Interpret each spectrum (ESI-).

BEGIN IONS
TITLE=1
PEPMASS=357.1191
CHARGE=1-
123.045 81 C7H7O2-
124.048 3
135.045 5 C8H7O2-
153.056 100 C8H9O3-
154.059 5
161.024 2
178.051 2
195.067 2
END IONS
Likely formula C16H22O9 ([M-H]-, ion C16H21O9-). (p = 0.98). CE 27.5.

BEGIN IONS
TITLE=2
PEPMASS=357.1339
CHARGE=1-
108.022 2
121.030 9 C7H5O2- (*c1ccc(O)c(OC)c1)
122.038 4
136.017 78 C7H4O3-•
137.023 3
151.040 100 C8H7O3-
152.043 4
162.032 2
342.110 4
357.134 19 precursor
END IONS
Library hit: pinoresinol; C20H22O6; [M-H]-; COc1cc(C2OCC3C(c4ccc(O)c(OC)c4)OCC23)ccc1O. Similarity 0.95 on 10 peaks. CE 27.5.

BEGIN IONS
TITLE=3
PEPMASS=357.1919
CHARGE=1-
59.014 100 C2H3O2-
71.014 7 C3H3O2-
73.030 3
85.029 4 C4H5O2-
101.025 4
113.025 3
161.046 4
313.183 2
END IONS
Ion formula C18H29O7-; adduct and structure open. (p = 1.00). CE 27.5.

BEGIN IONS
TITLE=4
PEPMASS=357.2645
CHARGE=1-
57.034 4 C3H5O-
59.014 1 C2H3O2-
69.035 1 C4H5O-
109.066 2 C7H9O-
111.082 14 C7H11O-
112.085 1
113.097 1 C7H13O-
121.030 2 C7H5O2-
125.097 1
127.113 4 C8H15O-
129.092 1 C7H13O2-
139.077 1 C8H11O2-
141.129 3 C9H17O-
153.092 1 C9H13O2-
157.087 2 C8H13O3-
169.123 1 C10H17O2-
171.103 8 C9H15O3-
172.106 1
183.139 2 C11H19O2-
185.154 1 C11H21O2-
199.171 1 C12H23O2-
227.165 2 C13H23O3-
253.217 1 C16H29O2-
269.248 1 C17H33O2-
313.238 4 C18H33O4-
321.243 1
339.254 2
357.264 100 precursor
END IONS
Ion formula C20H37O5-; adduct and structure open. (p = 1.00). CE 27.5.

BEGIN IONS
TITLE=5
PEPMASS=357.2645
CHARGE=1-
57.034 4 C3H5O-
59.014 1 C2H3O2-
109.066 3 C7H9O-
111.082 12 C7H11O-
112.085 1
113.097 1 C7H13O-
121.030 1 C7H5O2-
125.097 1 C8H13O-
127.113 4 C8H15O-
129.092 1 C7H13O2-
139.077 1 C8H11O2-
141.129 3 C9H17O-
153.092 1 C9H13O2-
157.087 2 C8H13O3-
169.123 1 C10H17O2-
171.103 7 C9H15O3-
183.139 3 C11H19O2-
185.118 1 C10H17O3-
185.154 1
199.170 1 C12H23O2-
227.165 3 C13H23O3-
253.217 1
269.248 1
303.233 1 C20H31O2-
313.238 4 C18H33O4-
321.243 1 C20H33O3-
339.253 2
357.264 100 precursor
END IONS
Ion formula C20H37O5-; adduct and structure open. (p = 1.00). CE 27.5.

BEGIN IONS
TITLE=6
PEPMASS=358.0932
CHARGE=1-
72.009 4 C2H2NO2-
100.004 9 C3H2NO3-
109.029 4 C6H5O2-
123.045 5 C7H7O2-
133.030 9 C8H5O2-
134.038 3
135.045 100 C8H7O2-
136.048 4
151.040 3 C8H7O3-
160.040 13 C9H6NO2-
161.024 39 C9H5O3-
178.051 64 C9H8NO3-
179.035 5 C9H7O4-
179.054 3
196.061 3
222.041 48 C10H8NO5-
223.044 3
358.093 16 precursor
END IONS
Neutral formula C18H17NO7 ([M-H]-); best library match Clovamide, SMILES O=C(C=Cc1ccc(O)c(O)c1)NC(Cc1ccc(O)c(O)c1)C(=O)O. Ambiguous: 3-(3,4-dihydroxyphenyl)-2-[[(E)-3-(3,4-dihydroxyphenyl)prop-2-enoyl]amino]propanoic acid (O=C(CCc1ccc(O)c(O)c1)N=C(Cc1ccc(O)c(O)c1)C(=O)O) fits too. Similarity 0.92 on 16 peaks. CE 27.5.

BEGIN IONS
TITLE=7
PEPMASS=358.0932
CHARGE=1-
72.009 3
100.004 7 C3H2NO3-
109.030 3
123.045 6 C7H7O2-
133.030 10 C8H5O2-
134.037 3
135.045 100 C8H7O2-
136.049 5
151.040 4
160.040 12 C9H6NO2-
161.024 34 C9H5O3-
162.028 2
178.051 61 C9H8NO3-
179.035 5 C9H7O4-
179.054 3
196.062 4 C9H10NO4-
222.041 44 C10H8NO5-
223.045 3
358.093 14 precursor
END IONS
Ion formula C18H16NO7-; adduct and structure open. Class: Carboxylic acids and derivatives. (p = 1.00). CE 27.5.

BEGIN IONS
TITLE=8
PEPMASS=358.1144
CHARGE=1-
72.009 8 C2H2NO2-
107.050 2
109.030 22 C6H5O2-
122.037 9
123.045 3
134.061 3
135.045 43 C8H7O2-
150.056 2
153.019 17 C7H5O4-
179.035 17 C9H7O4-
196.061 100 C9H10NO4-
197.065 5
358.114 18 precursor
END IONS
Ion formula C15H20NO9-; adduct and structure open. Class: Carboxylic acids and derivatives. (p = 1.00). CE 27.5.

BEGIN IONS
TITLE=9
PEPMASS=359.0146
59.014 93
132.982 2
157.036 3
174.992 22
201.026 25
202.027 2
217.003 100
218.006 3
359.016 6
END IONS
Not annotated. CE 27.5.

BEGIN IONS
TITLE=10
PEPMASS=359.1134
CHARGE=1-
59.014 4 C2H3O2-
96.960 2
104.027 2
120.996 4
148.016 2
161.024 2 C9H5O3-
174.032 3
176.012 3
177.019 3 C9H5O4-
189.019 4
190.027 4 C10H6O4-•
201.019 27
202.025 2
211.039 2
214.027 7
215.035 14 C12H7O4-
216.042 13 C12H8O4-•
220.001 4
229.050 16 C13H9O4-
243.066 2
244.038 4 C13H8O5-•
246.016 2
259.098 5 C15H15O4-
271.097 23 C16H15O4-
272.102 4
287.129 14 C17H19O4-
315.124 16 C18H19O5-
359.113 100 precursor
END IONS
Likely formula C19H20O7 ([M-H]-, ion C19H19O7-). (p = 0.95). CE 27.5.

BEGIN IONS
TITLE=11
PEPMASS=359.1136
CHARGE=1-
59.014 3 C2H3O2-
104.027 5
120.997 3
125.097 5 C8H13O-
132.022 10
144.058 3
148.017 3
160.053 2
185.061 4 C12H9O2-
187.097 7
188.048 4
190.028 7 C10H6O4-•
199.040 2
201.019 6
215.144 2
216.043 22 C12H8O4-•
220.001 11
222.018 5
229.051 25 C13H9O4-
243.139 5 C16H19O2-
244.039 3
287.097 3
287.129 70 C17H19O4-
288.132 6
315.124 29 C18H19O5-
316.128 4
331.118 3
359.114 100 precursor
END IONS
Likely formula C19H20O7 ([M-H]-, ion C19H19O7-). (p = 0.98). CE 27.5.

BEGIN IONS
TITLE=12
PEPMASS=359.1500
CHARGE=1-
108.082 7
109.085 6
123.045 4 C7H7O2-
135.045 27 C8H7O2-
136.016 5
149.061 10 C9H9O2-
150.032 8
151.039 5
152.071 7
153.075 5
165.055 5 C9H9O3-
179.071 21 C10H11O3-
180.079 58 C10H12O3-•
181.082 4
195.102 6 C11H15O3-
196.062 4
197.064 4
208.074 14 C11H12O4-•
212.068 4
223.098 100 C12H15O4-
224.100 5
226.084 5
311.092 4
326.114 4
329.138 5
331.155 4
341.138 4
359.149 12 precursor
END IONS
Ion formula C20H23O6-; adduct and structure open. (p = 1.00). CE 27.5.

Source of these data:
Species named by the depositors: Adiantum capillus-veneris
MS platform: Q Exactive
Data set: Reference metabolome of Adiantum capillus-veneris, several tissues, redundant spectra removed
